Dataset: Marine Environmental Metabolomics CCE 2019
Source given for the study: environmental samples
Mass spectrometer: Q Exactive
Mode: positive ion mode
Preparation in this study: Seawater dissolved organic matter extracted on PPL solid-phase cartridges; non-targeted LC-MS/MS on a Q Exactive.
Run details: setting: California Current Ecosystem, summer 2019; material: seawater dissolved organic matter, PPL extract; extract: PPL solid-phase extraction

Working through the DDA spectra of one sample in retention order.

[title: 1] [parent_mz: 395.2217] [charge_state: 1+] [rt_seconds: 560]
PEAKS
MZ=93.0704|INT=290 <C7H9+>
MZ=105.0702|INT=363 <C8H9+>
MZ=107.0859|INT=484 <C8H11+>
MZ=111.0808|INT=292 <C7H11O+>
MZ=119.0857|INT=522 <C9H11+>
MZ=121.0653|INT=336 <C8H9O+>
MZ=121.1016|INT=348
MZ=133.1013|INT=423
MZ=135.0806|INT=634 <C9H11O+>
MZ=143.0857|INT=279 <C11H11+>
MZ=145.1015|INT=376
MZ=147.0806|INT=561 <C10H11O+>
MZ=149.0962|INT=399 <C10H13O+>
MZ=153.0912|INT=1000 <C9H13O2+>
MZ=157.1014|INT=303
MZ=159.0806|INT=520 <C11H11O+>
MZ=161.0962|INT=911
MZ=161.1327|INT=450 <C12H17+>
MZ=171.1168|INT=307 <C13H15+>
MZ=173.0961|INT=362
MZ=175.1120|INT=300 <C12H15O+>
MZ=177.0913|INT=517 <C11H13O2+>
MZ=187.1124|INT=323 <C13H15O+>
MZ=199.1119|INT=317 <C14H15O+>
MZ=201.1276|INT=395 <C14H17O+>
MZ=225.1278|INT=346 <C16H17O+>
MZ=377.2123|INT=697 <C25H29O3+ (loss of H2O)>
MZ=395.2247|INT=848 <C25H31O4+ (precursor)>
Composition C25H31O4+; not identified further.

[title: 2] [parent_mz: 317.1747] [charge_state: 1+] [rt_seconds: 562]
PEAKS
MZ=81.0705|INT=172 <C6H9+>
MZ=93.0704|INT=168 <C7H9+>
MZ=95.0860|INT=199 <C7H11+>
MZ=105.0704|INT=194 <C8H9+>
MZ=107.0860|INT=239 <C8H11+>
MZ=109.0653|INT=157 <C7H9O+>
MZ=119.0858|INT=252 <C9H11+>
MZ=121.1016|INT=339
MZ=131.0854|INT=158 <C10H11+>
MZ=133.1012|INT=217
MZ=135.0808|INT=167 <C9H11O+>
MZ=137.0598|INT=168 <C8H9O2+>
MZ=145.1012|INT=220
MZ=149.0959|INT=160 <C10H13O+>
MZ=157.1013|INT=203
MZ=159.1171|INT=183
MZ=171.1169|INT=196 <C13H15+>
MZ=183.1170|INT=170 <C14H15+>
MZ=187.1117|INT=160 <C13H15O+>
MZ=197.1324|INT=160 <C15H17+>
MZ=215.1072|INT=164 <C14H15O2+>
MZ=239.1429|INT=151 <C17H19O+ (loss of C2H6O3)>
MZ=253.1579|INT=179
MZ=257.1537|INT=175 <C17H21O2+ (loss of C2H4O2)>
MZ=271.1697|INT=364 <C18H23O2+ (loss of CH2O2)>
MZ=299.1646|INT=555 <C19H23O3+ (loss of H2O)>
MZ=299.2010|INT=198
MZ=317.1750|INT=1000 <C19H25O4+ (precursor)>
Ion C19H25O4+, likely [M+H]+ of C19H24O4; structure open.

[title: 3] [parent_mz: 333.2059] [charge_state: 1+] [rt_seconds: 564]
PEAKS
MZ=81.0704|INT=202 <C6H9+>
MZ=93.0704|INT=199 <C7H9+>
MZ=95.0860|INT=219 <C7H11+>
MZ=107.0860|INT=322 <C8H11+>
MZ=109.0652|INT=160 <C7H9O+>
MZ=119.0858|INT=290 <C9H11+>
MZ=121.1013|INT=196
MZ=133.1011|INT=196
MZ=135.0806|INT=196 <C9H11O+>
MZ=145.1012|INT=228
MZ=157.1012|INT=201
MZ=159.1167|INT=182
MZ=161.0962|INT=170
MZ=171.1167|INT=412 <C13H15+>
MZ=173.1328|INT=172 <C13H17+>
MZ=175.1118|INT=152 <C12H15O+>
MZ=185.1322|INT=197 <C14H17+>
MZ=187.1122|INT=162 <C13H15O+>
MZ=189.1274|INT=171 <C13H17O+>
MZ=199.1114|INT=163 <C14H15O+>
MZ=213.1274|INT=183 <C15H17O+>
MZ=217.1218|INT=195 <C14H17O2+>
MZ=269.1893|INT=153
MZ=287.2009|INT=237 <C19H27O2+ (loss of CH2O2)>
MZ=297.1851|INT=220 <C20H25O2+ (loss of 2 H2O)>
MZ=315.1592|INT=231
MZ=315.1959|INT=498 <C20H27O3+ (loss of H2O)>
MZ=333.2064|INT=1000 <C20H29O4+ (precursor)>
Composition C20H29O4+; not identified further.

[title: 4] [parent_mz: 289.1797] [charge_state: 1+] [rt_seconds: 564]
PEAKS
MZ=107.0860|INT=154 <C8H11+>
MZ=109.0652|INT=130 <C7H9O+>
MZ=119.0857|INT=142 <C9H11+>
MZ=121.1014|INT=147
MZ=145.1012|INT=169
MZ=147.0807|INT=135 <C10H11O+>
MZ=149.0598|INT=780 <C9H9O2+>
MZ=149.0960|INT=131 <C10H13O+>
MZ=151.0755|INT=210 <C9H11O2+>
MZ=159.1169|INT=126
MZ=161.0962|INT=128
MZ=171.1168|INT=251 <C13H15+>
MZ=173.0962|INT=149
MZ=183.1167|INT=135 <C14H15+>
MZ=187.1118|INT=170 <C13H15O+>
MZ=189.1274|INT=172 <C13H17O+>
MZ=191.1068|INT=145 <C12H15O2+ (loss of C6H10O)>
MZ=211.1485|INT=113 <C16H19+ (loss of C2H6O3)>
MZ=213.1277|INT=140 <C15H17O+ (loss of C3H8O2)>
MZ=215.1068|INT=119 <C14H15O2+ (loss of C4H10O)>
MZ=225.1637|INT=170 <C17H21+ (loss of CH2O2 + H2O)>
MZ=229.1227|INT=113 <C15H17O2+ (loss of C3H8O)>
MZ=229.1587|INT=250 <C16H21O+ (loss of C2H4O2)>
MZ=231.1379|INT=162 <C15H19O2+ (loss of C3H6O)>
MZ=243.1745|INT=291 <C17H23O+ (loss of CH2O2)>
MZ=253.1588|INT=124 <C18H21O+ (loss of 2 H2O)>
MZ=271.1692|INT=572 <C18H23O2+ (loss of H2O)>
MZ=289.1795|INT=1000 <C18H25O3+ (precursor)>
Ion C18H25O3+, likely [M+H]+ of C18H24O3; structure open.

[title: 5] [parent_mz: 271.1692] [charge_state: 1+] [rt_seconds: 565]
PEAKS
MZ=83.0496|INT=140 <C5H7O+>
MZ=95.0862|INT=89 <C7H11+>
MZ=105.0703|INT=122 <C8H9+>
MZ=119.0859|INT=150 <C9H11+>
MZ=121.1013|INT=105
MZ=133.1013|INT=123
MZ=135.0805|INT=115 <C9H11O+>
MZ=143.0855|INT=111 <C11H11+>
MZ=145.1015|INT=91
MZ=157.1018|INT=127
MZ=159.1169|INT=123
MZ=161.0958|INT=93
MZ=169.1013|INT=166 <C13H13+>
MZ=171.1169|INT=289 <C13H15+>
MZ=173.0962|INT=129
MZ=183.1171|INT=234 <C14H15+ (loss of C4H8O2)>
MZ=185.1324|INT=118 <C14H17+ (loss of C4H6O2)>
MZ=187.1119|INT=213 <C13H15O+ (loss of C5H8O)>
MZ=197.1324|INT=130 <C15H17+ (loss of C3H6O2)>
MZ=211.1127|INT=130 <C15H15O+ (loss of C3H8O)>
MZ=211.1481|INT=190 <C16H19+ (loss of C2H4O2)>
MZ=213.1276|INT=224 <C15H17O+ (loss of C3H6O)>
MZ=215.1066|INT=133 <C14H15O2+ (loss of C4H8)>
MZ=225.1277|INT=121 <C16H17O+ (loss of C2H6O)>
MZ=225.1639|INT=193 <C17H21+ (loss of CH2O2)>
MZ=229.1588|INT=297 <C16H21O+ (loss of C2H2O)>
MZ=253.1584|INT=173 <C18H21O+ (loss of H2O)>
MZ=271.1697|INT=1000 <C18H23O2+ (precursor)>
Composition C18H23O2+; not identified further.

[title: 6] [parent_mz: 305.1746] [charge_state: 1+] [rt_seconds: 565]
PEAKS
MZ=81.0705|INT=49 <C6H9+>
MZ=107.0859|INT=49 <C8H11+>
MZ=109.0652|INT=50 <C7H9O+>
MZ=119.0857|INT=71 <C9H11+>
MZ=121.1015|INT=52
MZ=123.0804|INT=54 <C8H11O+>
MZ=125.0598|INT=47 <C7H9O2+>
MZ=133.1014|INT=64
MZ=147.0804|INT=61 <C10H11O+>
MZ=151.0754|INT=172 <C9H11O2+>
MZ=157.1014|INT=65
MZ=159.1169|INT=129
MZ=161.0961|INT=102
MZ=171.1168|INT=57 <C13H15+>
MZ=185.1325|INT=53 <C14H17+>
MZ=189.0911|INT=109 <C12H13O2+>
MZ=189.1272|INT=46 <C13H17O+>
MZ=199.1483|INT=85 <C15H19+>
MZ=203.1068|INT=111 <C13H15O2+>
MZ=203.1431|INT=55 <C14H19O+>
MZ=227.1431|INT=123 <C16H19O+ (loss of C2H6O3)>
MZ=231.1015|INT=127 <C14H15O3+ (loss of C4H10O)>
MZ=245.1536|INT=224 <C16H21O2+ (loss of C2H4O2)>
MZ=249.1122|INT=120 <C14H17O4+ (loss of C4H8)>
MZ=259.1690|INT=67 <C17H23O2+ (loss of CH2O2)>
MZ=269.1535|INT=56 <C18H21O2+ (loss of 2 H2O)>
MZ=287.1645|INT=171 <C18H23O3+ (loss of H2O)>
MZ=305.1748|INT=1000 <C18H25O4+ (precursor)>
Composition C18H25O4+; not identified further.

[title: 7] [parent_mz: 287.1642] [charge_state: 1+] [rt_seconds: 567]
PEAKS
MZ=93.0704|INT=48 <C7H9+>
MZ=109.0652|INT=68 <C7H9O+>
MZ=121.0650|INT=109 <C8H9O+>
MZ=121.1014|INT=86
MZ=137.0962|INT=74 <C9H13O+>
MZ=145.0648|INT=49 <C10H9O+>
MZ=149.0962|INT=320 <C10H13O+>
MZ=157.1012|INT=58
MZ=159.1169|INT=118
MZ=172.0883|INT=93
MZ=179.1066|INT=70 <C11H15O2+>
MZ=183.1170|INT=56 <C14H15+>
MZ=185.1325|INT=44 <C14H17+>
MZ=187.1118|INT=345 <C13H15O+>
MZ=201.1274|INT=89 <C14H17O+ (loss of C4H6O2)>
MZ=211.1118|INT=88 <C15H15O+ (loss of C3H8O2)>
MZ=227.1428|INT=58 <C16H19O+ (loss of C2H4O2)>
MZ=229.1223|INT=1000 <C15H17O2+ (loss of C3H6O)>
MZ=245.1539|INT=43 <C16H21O2+ (loss of C2H2O)>
MZ=269.1539|INT=44 <C18H21O2+ (loss of H2O)>
MZ=287.1637|INT=526 <C18H23O3+ (precursor)>
Composition C18H23O3+; not identified further.

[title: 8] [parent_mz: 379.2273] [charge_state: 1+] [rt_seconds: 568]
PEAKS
MZ=81.0706|INT=128 <C6H9+>
MZ=91.0546|INT=132 <C7H7+>
MZ=93.0704|INT=150 <C7H9+>
MZ=95.0862|INT=121 <C7H11+>
MZ=105.0704|INT=269 <C8H9+>
MZ=107.0860|INT=189 <C8H11+>
MZ=109.0654|INT=123 <C7H9O+>
MZ=119.0859|INT=281 <C9H11+>
MZ=121.1015|INT=265
MZ=131.0858|INT=164 <C10H11+>
MZ=133.0650|INT=170 <C9H9O+>
MZ=133.1013|INT=424
MZ=135.0806|INT=155 <C9H11O+>
MZ=143.0855|INT=173 <C11H11+>
MZ=145.1013|INT=325
MZ=147.0806|INT=171 <C10H11O+>
MZ=157.1014|INT=166
MZ=159.0806|INT=115 <C11H11O+>
MZ=159.1168|INT=157
MZ=161.0963|INT=424
MZ=171.1170|INT=246 <C13H15+>
MZ=173.0963|INT=143
MZ=173.1322|INT=111 <C13H17+>
MZ=179.0705|INT=207 <C10H11O3+>
MZ=189.1273|INT=208 <C13H17O+>
MZ=199.1120|INT=154 <C14H15O+>
MZ=203.1432|INT=194 <C14H19O+>
MZ=379.2285|INT=1000 <C25H31O3+ (precursor)>
Composition C25H31O3+; not identified further.

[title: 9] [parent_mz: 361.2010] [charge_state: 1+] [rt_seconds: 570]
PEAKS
MZ=81.0705|INT=297 <C6H9+>
MZ=93.0703|INT=269 <C7H9+>
MZ=95.0862|INT=427 <C7H11+>
MZ=97.0653|INT=358 <C6H9O+>
MZ=105.0703|INT=243 <C8H9+>
MZ=107.0861|INT=328 <C8H11+>
MZ=109.0654|INT=265 <C7H9O+>
MZ=109.1017|INT=337 <C8H13+>
MZ=113.0965|INT=526 <C7H13O+>
MZ=119.0857|INT=366 <C9H11+>
MZ=121.0652|INT=228 <C8H9O+>
MZ=121.1015|INT=348
MZ=133.1013|INT=326
MZ=135.0802|INT=274 <C9H11O+>
MZ=145.1016|INT=327
MZ=147.1172|INT=251 <C11H15+>
MZ=155.1067|INT=1000 <C9H15O2+>
MZ=157.1012|INT=329
MZ=159.1167|INT=294
MZ=161.0956|INT=247
MZ=171.1172|INT=238 <C13H15+>
MZ=185.1324|INT=222 <C14H17+>
MZ=283.1698|INT=256 <C19H23O2+ (loss of C2H6O3)>
MZ=301.1801|INT=226 <C19H25O3+ (loss of C2H4O2)>
MZ=325.1797|INT=230 <C21H25O3+ (loss of 2 H2O)>
MZ=329.1753|INT=257 <C20H25O4+ (loss of CH4O)>
MZ=343.1913|INT=494 <C21H27O4+ (loss of H2O)>
MZ=361.2015|INT=693 <C21H29O5+ (precursor)>
Composition C21H29O5+; not identified further.

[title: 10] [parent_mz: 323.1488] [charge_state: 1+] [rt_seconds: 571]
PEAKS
MZ=81.0707|INT=205 <C6H9+>
MZ=93.0707|INT=230 <C7H9+>
MZ=95.0862|INT=285 <C7H11+>
MZ=105.0703|INT=233 <C8H9+>
MZ=107.0860|INT=357 <C8H11+>
MZ=109.0653|INT=234 <C7H9O+>
MZ=109.1014|INT=396 <C8H13+>
MZ=119.0857|INT=367 <C9H11+>
MZ=121.1012|INT=301
MZ=133.1013|INT=317
MZ=135.0806|INT=245 <C9H11O+>
MZ=157.1010|INT=287
MZ=189.0906|INT=234 <C12H13O2+>
MZ=189.1274|INT=202 <C13H17O+>
MZ=199.0751|INT=274
MZ=203.1068|INT=254 <C13H15O2+>
MZ=217.0861|INT=487 <C13H13O3+>
MZ=227.0698|INT=211 <C14H11O3+ (loss of C3H12O3)>
MZ=231.1014|INT=717 <C14H15O3+ (loss of C3H8O3)>
MZ=234.1580|INT=231
MZ=246.1348|INT=211
MZ=252.1675|INT=234
MZ=259.0962|INT=520 <C15H15O4+ (loss of C2H8O2)>
MZ=263.1263|INT=345
MZ=287.1649|INT=198
MZ=288.1434|INT=495
MZ=291.1227|INT=1000 <C16H19O5+ (loss of CH4O)>
MZ=306.1528|INT=639
Composition C17H23O6+; not identified further.

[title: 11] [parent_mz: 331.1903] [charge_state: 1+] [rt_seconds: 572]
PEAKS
MZ=81.0705|INT=107 <C6H9+>
MZ=93.0705|INT=144 <C7H9+>
MZ=95.0859|INT=105 <C7H11+>
MZ=105.0703|INT=124 <C8H9+>
MZ=107.0860|INT=163 <C8H11+>
MZ=109.0652|INT=110 <C7H9O+>
MZ=109.1016|INT=137 <C8H13+>
MZ=119.0858|INT=158 <C9H11+>
MZ=133.1012|INT=120
MZ=135.0807|INT=108 <C9H11O+>
MZ=145.1013|INT=151
MZ=147.0805|INT=110 <C10H11O+>
MZ=151.0754|INT=205
MZ=157.1010|INT=125
MZ=159.1169|INT=124
MZ=161.0961|INT=105
MZ=171.1168|INT=130 <C13H15+>
MZ=183.1169|INT=106 <C14H15+>
MZ=187.1119|INT=104 <C13H15O+>
MZ=191.0708|INT=104
MZ=213.1278|INT=104 <C15H17O+>
MZ=215.1071|INT=104 <C14H15O2+>
MZ=229.1224|INT=134 <C15H17O2+>
MZ=267.1742|INT=106 <C19H23O+ (loss of CH2O2 + H2O)>
MZ=271.1691|INT=205
MZ=285.1850|INT=198 <C19H25O2+ (loss of CH2O2)>
MZ=313.1800|INT=321 <C20H25O3+ (loss of H2O)>
MZ=331.1901|INT=1000 <C20H27O4+ (precursor)>
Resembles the [M+H-H2O]+ spectrum of 7-hydroxy-1,4a-dimethyl-9-oxo-7-propan-2-yl-2,3,4,4b,5,6,10,10a-octahydrophenanthrene-1-carboxylic acid (CC(C)C1(O)C=C2C(=O)CC3C(C)(C(=O)O)CCCC3(C)C2CC1, m/z 317.2111); the precursor differs by +O -H2. That gives C20H27O4+. The link is tentative.

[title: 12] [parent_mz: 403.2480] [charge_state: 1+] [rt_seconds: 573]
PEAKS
MZ=81.0704|INT=844 <C6H9+>
MZ=91.0549|INT=647 <C7H7+>
MZ=93.0704|INT=934 <C7H9+>
MZ=95.0496|INT=570 <C6H7O+>
MZ=95.0861|INT=930 <C7H11+>
MZ=105.0704|INT=998 <C8H9+>
MZ=107.0859|INT=900 <C8H11+>
MZ=109.0653|INT=706 <C7H9O+>
MZ=109.1019|INT=754 <C8H13+>
MZ=119.0857|INT=862 <C9H11+>
MZ=121.0652|INT=492 <C8H9O+>
MZ=121.1015|INT=908
MZ=123.0808|INT=652 <C8H11O+>
MZ=131.0858|INT=589 <C10H11+>
MZ=133.1012|INT=1000
MZ=135.0807|INT=673 <C9H11O+>
MZ=145.1011|INT=907
MZ=147.0802|INT=609 <C10H11O+>
MZ=149.0962|INT=591 <C10H13O+>
MZ=157.1013|INT=607
MZ=159.1173|INT=623
MZ=161.0966|INT=481
MZ=161.1324|INT=584 <C12H17+>
MZ=171.1170|INT=737 <C13H15+>
MZ=173.0956|INT=601
MZ=385.1961|INT=602
MZ=385.2432|INT=610
MZ=403.2506|INT=825 <C24H35O5+ (precursor)>
Composition C24H35O5+; not identified further.

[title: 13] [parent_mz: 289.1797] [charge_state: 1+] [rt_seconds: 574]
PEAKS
MZ=105.0703|INT=98 <C8H9+>
MZ=107.0860|INT=123 <C8H11+>
MZ=109.0651|INT=101 <C7H9O+>
MZ=109.1015|INT=154 <C8H13+>
MZ=119.0859|INT=116 <C9H11+>
MZ=121.1013|INT=93
MZ=133.1014|INT=112
MZ=145.1013|INT=144
MZ=147.0807|INT=106 <C10H11O+>
MZ=151.0755|INT=168 <C9H11O2+>
MZ=159.1170|INT=127
MZ=171.1170|INT=139 <C13H15+>
MZ=173.0961|INT=210
MZ=173.1326|INT=102 <C13H17+>
MZ=175.0755|INT=408 <C11H11O2+>
MZ=183.1169|INT=85 <C14H15+>
MZ=185.1327|INT=133 <C14H17+>
MZ=187.1118|INT=145 <C13H15O+>
MZ=213.1273|INT=144 <C15H17O+ (loss of C3H8O2)>
MZ=215.1067|INT=120 <C14H15O2+ (loss of C4H10O)>
MZ=229.1224|INT=94 <C15H17O2+ (loss of C3H8O)>
MZ=229.1584|INT=161 <C16H21O+ (loss of C2H4O2)>
MZ=231.1380|INT=268 <C15H19O2+ (loss of C3H6O)>
MZ=233.1173|INT=276 <C14H17O3+ (loss of C4H8)>
MZ=243.1743|INT=242 <C17H23O+ (loss of CH2O2)>
MZ=247.1695|INT=92 <C16H23O2+ (loss of C2H2O)>
MZ=271.1691|INT=317 <C18H23O2+ (loss of H2O)>
MZ=289.1796|INT=1000 <C18H25O3+ (precursor)>
Composition C18H25O3+; not identified further. Likely class: Prenol lipids.

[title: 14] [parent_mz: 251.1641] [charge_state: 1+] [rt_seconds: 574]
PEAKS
MZ=131.0856|INT=90 <C10H11+>
MZ=145.1011|INT=115
MZ=173.1324|INT=500 <C13H17+ (loss of C2H6O3)>
MZ=191.1429|INT=86 <C13H19O+ (loss of C2H4O2)>
MZ=219.1378|INT=1000 <C14H19O2+ (loss of CH4O)>
Ion C15H23O3+, likely [M+H]+ of C15H22O3; structure open.
Possible structures for C15H22O3 [M+H]+ (probability): C=C1C2CCC(C)(C)C1CCC(=O)C2C(=O)OC, p=0.06; 3-(2-adamantyl)-2-(methoxymethyl)prop-2-enoic acid, COCC(=CC1C2CC3CC(C2)CC1C3)C(=O)O, p=0.04; other, p=0.90

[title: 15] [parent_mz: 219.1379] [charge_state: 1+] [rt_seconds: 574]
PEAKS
MZ=91.0548|INT=41 <C7H7+>
MZ=105.0703|INT=71 <C8H9+>
MZ=117.0701|INT=46 <C9H9+>
MZ=119.0858|INT=104 <C9H11+>
MZ=131.0857|INT=278 <C10H11+ (loss of C4H8O2)>
MZ=133.1013|INT=55
MZ=145.1012|INT=325
MZ=147.1170|INT=44 <C11H15+ (loss of C3H4O2)>
MZ=158.1092|INT=55
MZ=159.0807|INT=44 <C11H11O+ (loss of C3H8O)>
MZ=159.1169|INT=72
MZ=173.1326|INT=1000 <C13H17+ (loss of CH2O2)>
MZ=177.0911|INT=65 <C11H13O2+ (loss of C3H6)>
MZ=191.1431|INT=157 <C13H19O+ (loss of CO)>
MZ=201.1275|INT=60 <C14H17O+ (loss of H2O)>
MZ=219.1380|INT=800 <C14H19O2+ (precursor)>
Composition C14H19O2+; not identified further.

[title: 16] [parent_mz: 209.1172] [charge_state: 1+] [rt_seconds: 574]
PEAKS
MZ=93.0705|INT=46 <C7H9+>
MZ=107.0859|INT=64 <C8H11+>
MZ=121.1014|INT=52
MZ=135.0807|INT=54 <C9H11O+ (loss of C3H6O2)>
MZ=145.1013|INT=45
MZ=149.0963|INT=41 <C10H13O+ (loss of C2H4O2)>
MZ=153.0912|INT=73 <C9H13O2+ (loss of C3H4O)>
MZ=163.1117|INT=55 <C11H15O+ (loss of CH2O2)>
MZ=191.1068|INT=1000 <C12H15O2+ (loss of H2O)>
MZ=209.1171|INT=156 <C12H17O3+ (precursor)>
Ion C12H17O3+, likely [M+H]+ of C12H16O3; structure open.

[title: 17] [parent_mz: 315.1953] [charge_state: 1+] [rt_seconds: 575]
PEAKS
MZ=81.0705|INT=102 <C6H9+>
MZ=93.0703|INT=103 <C7H9+>
MZ=95.0860|INT=130 <C7H11+>
MZ=105.0704|INT=129 <C8H9+>
MZ=107.0860|INT=143 <C8H11+>
MZ=109.0652|INT=89 <C7H9O+>
MZ=109.1015|INT=98 <C8H13+>
MZ=119.0857|INT=128 <C9H11+>
MZ=121.1015|INT=116
MZ=131.0858|INT=120 <C10H11+>
MZ=133.1014|INT=172
MZ=135.0806|INT=178 <C9H11O+>
MZ=143.0858|INT=91 <C11H11+>
MZ=145.1010|INT=104
MZ=149.0962|INT=95 <C10H13O+>
MZ=157.1013|INT=122
MZ=159.0806|INT=136 <C11H11O+>
MZ=159.1171|INT=105
MZ=161.0962|INT=100
MZ=171.1168|INT=147 <C13H15+>
MZ=199.1120|INT=90 <C14H15O+>
MZ=213.1277|INT=121 <C15H17O+>
MZ=241.1220|INT=101 <C16H17O2+ (loss of C4H10O)>
MZ=255.1738|INT=114
MZ=269.1894|INT=126
MZ=297.1491|INT=121
MZ=297.1852|INT=285 <C20H25O2+ (loss of H2O)>
MZ=315.1958|INT=1000 <C20H27O3+ (precursor)>
Composition C20H27O3+; not identified further.

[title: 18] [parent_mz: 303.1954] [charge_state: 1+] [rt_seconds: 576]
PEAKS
MZ=95.0497|INT=122 <C6H7O+>
MZ=95.0861|INT=188 <C7H11+>
MZ=105.0703|INT=127 <C8H9+>
MZ=107.0860|INT=221 <C8H11+>
MZ=109.0652|INT=137 <C7H9O+>
MZ=109.1018|INT=171 <C8H13+>
MZ=119.0859|INT=171 <C9H11+>
MZ=121.1016|INT=166
MZ=123.0806|INT=206 <C8H11O+>
MZ=133.1015|INT=212
MZ=137.0962|INT=157 <C9H13O+>
MZ=145.1013|INT=186
MZ=151.0756|INT=185 <C9H11O2+>
MZ=157.1013|INT=160
MZ=159.1170|INT=171
MZ=161.0963|INT=173
MZ=171.1168|INT=171 <C13H15+>
MZ=187.1120|INT=140 <C13H15O+>
MZ=189.1277|INT=144 <C13H17O+>
MZ=197.1331|INT=134 <C15H17+>
MZ=201.1277|INT=133 <C14H17O+>
MZ=229.1224|INT=158 <C15H17O2+ (loss of C4H10O)>
MZ=243.1379|INT=187 <C16H19O2+ (loss of C3H8O)>
MZ=257.1534|INT=218 <C17H21O2+ (loss of C2H6O)>
MZ=257.1899|INT=142 <C18H25O+ (loss of CH2O2)>
MZ=285.1496|INT=187
MZ=285.1856|INT=367 <C19H25O2+ (loss of H2O)>
MZ=303.1960|INT=1000 <C19H27O3+ (precursor)>
Composition C19H27O3+; not identified further.

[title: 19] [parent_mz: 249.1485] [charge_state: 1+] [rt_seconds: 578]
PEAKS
MZ=81.0706|INT=87 <C6H9+>
MZ=93.0705|INT=85 <C7H9+>
MZ=105.0703|INT=95 <C8H9+>
MZ=107.0861|INT=130 <C8H11+>
MZ=119.0859|INT=252 <C9H11+>
MZ=121.1011|INT=97
MZ=131.0857|INT=92 <C10H11+>
MZ=133.1014|INT=206
MZ=135.0806|INT=106 <C9H11O+>
MZ=135.1171|INT=100 <C10H15+>
MZ=143.0854|INT=85 <C11H11+>
MZ=145.1013|INT=92
MZ=147.0806|INT=152 <C10H11O+>
MZ=147.1170|INT=141 <C11H15+>
MZ=149.0964|INT=92 <C10H13O+>
MZ=157.1016|INT=103
MZ=161.0963|INT=124
MZ=161.1323|INT=87 <C12H17+ (loss of C3H4O3)>
MZ=171.1170|INT=166 <C13H15+ (loss of C2H6O3)>
MZ=175.1118|INT=104 <C12H15O+ (loss of C3H6O2)>
MZ=185.1324|INT=95 <C14H17+ (loss of CH2O2 + H2O)>
MZ=189.0916|INT=113 <C12H13O2+ (loss of C3H8O)>
MZ=189.1276|INT=481 <C13H17O+ (loss of C2H4O2)>
MZ=203.1432|INT=219 <C14H19O+ (loss of CH2O2)>
MZ=217.1223|INT=142 <C14H17O2+ (loss of CH4O)>
MZ=231.1384|INT=243 <C15H19O2+ (loss of H2O)>
MZ=231.1738|INT=96
MZ=249.1492|INT=1000 <C15H21O3+ (precursor)>
Composition C15H21O3+; not identified further.

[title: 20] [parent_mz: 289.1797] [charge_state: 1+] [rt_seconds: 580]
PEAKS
MZ=95.0860|INT=180 <C7H11+>
MZ=105.0703|INT=164 <C8H9+>
MZ=106.0867|INT=129
MZ=107.0855|INT=195 <C8H11+>
MZ=109.0652|INT=177 <C7H9O+>
MZ=119.0858|INT=233 <C9H11+>
MZ=121.1015|INT=176
MZ=133.1014|INT=204
MZ=137.0963|INT=178 <C9H13O+>
MZ=145.1012|INT=290
MZ=149.0963|INT=150 <C10H13O+>
MZ=159.1170|INT=215
MZ=163.1119|INT=153 <C11H15O+>
MZ=171.1168|INT=192 <C13H15+>
MZ=173.0961|INT=164
MZ=173.1327|INT=183 <C13H17+>
MZ=183.1172|INT=136 <C14H15+>
MZ=185.1326|INT=175 <C14H17+>
MZ=187.1118|INT=263 <C13H15O+>
MZ=205.1225|INT=390 <C13H17O2+ (loss of C5H8O)>
MZ=215.1067|INT=159 <C14H15O2+ (loss of C4H10O)>
MZ=229.1227|INT=177 <C15H17O2+ (loss of C3H8O)>
MZ=229.1587|INT=219 <C16H21O+ (loss of C2H4O2)>
MZ=231.1382|INT=214 <C15H19O2+ (loss of C3H6O)>
MZ=243.1745|INT=246 <C17H23O+ (loss of CH2O2)>
MZ=257.1170|INT=150
MZ=271.1695|INT=472 <C18H23O2+ (loss of H2O)>
MZ=289.1801|INT=1000 <C18H25O3+ (precursor)>
Composition C18H25O3+; not identified further.
